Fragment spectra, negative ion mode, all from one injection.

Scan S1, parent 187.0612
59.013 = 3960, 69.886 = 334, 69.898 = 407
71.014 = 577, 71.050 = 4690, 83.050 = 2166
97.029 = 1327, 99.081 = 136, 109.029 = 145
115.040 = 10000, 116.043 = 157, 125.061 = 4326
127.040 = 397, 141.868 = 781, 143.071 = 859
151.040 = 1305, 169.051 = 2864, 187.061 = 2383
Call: Level 3: related to the [M-H]- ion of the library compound, CCOC(=O)CCC(=O)C(=O)OCC, with -CH2 (-14.0157 Da). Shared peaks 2, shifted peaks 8. Ion C8H11O5-, neutral C8H12O5. Likely change: one CH2 fewer (demethylated form or lower homolog). The formula is firmer than the structure. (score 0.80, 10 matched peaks).
Fragment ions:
- 59.013 = C2H3O2-
- 71.014 = C3H3O2-
- 71.050 = C4H7O-
- 83.050 = C5H7O-
- 97.029 = C5H5O2-
- 115.040 = C5H7O3-
- 125.061 = C7H9O2-
- 127.040 = C6H7O3-
- 143.071 = C7H11O3-
- 151.040 = C8H7O3-
- 169.051 = C8H9O4-
- 187.061 = C8H11O5- precursor

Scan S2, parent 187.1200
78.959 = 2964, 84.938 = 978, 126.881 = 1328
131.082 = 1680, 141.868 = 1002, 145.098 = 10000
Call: C7H15N4O2-; most likely C7H16N4O2 as [M-H]-. No structure assigned. Class: Carboxylic acids and derivatives. (p = 0.94).
Fragment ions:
- 131.082 = C5H11N2O2-
- 145.098 = C6H13N2O2-
Ranked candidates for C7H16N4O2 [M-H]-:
- Homoarginine, N=C(N)NCCCCC(N)C(=O)O: 0.08
- N=C(N)NCCCCNC(=O)CO (in silico): 0.05
- none of these: 0.87

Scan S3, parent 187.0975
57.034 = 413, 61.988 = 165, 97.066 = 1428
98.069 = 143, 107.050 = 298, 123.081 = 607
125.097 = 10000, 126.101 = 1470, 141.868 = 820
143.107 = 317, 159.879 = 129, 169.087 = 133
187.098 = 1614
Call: C9H15O4-; most likely C9H16O4 as [M-H]-. No structure assigned. (p = 0.89).
Fragment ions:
- 57.034 = C3H5O-
- 97.066 = C6H9O-
- 123.081 = C8H11O-
- 125.097 = C8H13O-
- 187.098 = C9H15O4- precursor
Ranked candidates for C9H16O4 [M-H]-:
- Azelaic acid, O=C(O)CCCCCCCC(=O)O: 0.30
- none of these: 0.70

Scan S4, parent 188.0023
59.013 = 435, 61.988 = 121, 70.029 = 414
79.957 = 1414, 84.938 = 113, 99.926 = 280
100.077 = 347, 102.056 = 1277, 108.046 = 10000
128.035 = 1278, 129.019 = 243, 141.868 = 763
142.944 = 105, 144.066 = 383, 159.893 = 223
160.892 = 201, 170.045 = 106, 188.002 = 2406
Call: C6H6NO4S-; most likely C6H7NO4S as [M-H]-. No structure assigned. (p = 0.98).
Fragment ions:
- 59.013 = C2H3O2-
- 70.029 = C3H4NO-
- 108.046 = C6H6NO-
- 128.035 = C5H6NO3-
- 188.002 = C6H6NO4S- precursor
Ranked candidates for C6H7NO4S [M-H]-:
- (3-aminophenyl) hydrogen sulfate, Nc1cccc(OS(=O)(=O)O)c1: 0.08
- Cc1ccc(OS(=O)(=O)O)cn1 (in silico): 0.05
- none of these: 0.87

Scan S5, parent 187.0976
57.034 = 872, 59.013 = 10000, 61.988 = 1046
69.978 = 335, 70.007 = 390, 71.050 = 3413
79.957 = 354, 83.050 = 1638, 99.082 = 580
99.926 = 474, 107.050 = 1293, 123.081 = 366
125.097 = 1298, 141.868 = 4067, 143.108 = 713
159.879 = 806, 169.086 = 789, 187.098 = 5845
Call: Ion formula C9H15O4-; adduct and structure open. (p = 1.00).
Fragment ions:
- 57.034 = C3H5O-
- 59.013 = C2H3O2-
- 71.050 = C4H7O-
- 83.050 = C5H7O-
- 99.082 = C6H11O-
- 107.050 = C7H7O-
- 125.097 = C8H13O-
- 143.108 = C8H15O2-
- 169.086 = C9H13O3-
- 187.098 = C9H15O4- precursor
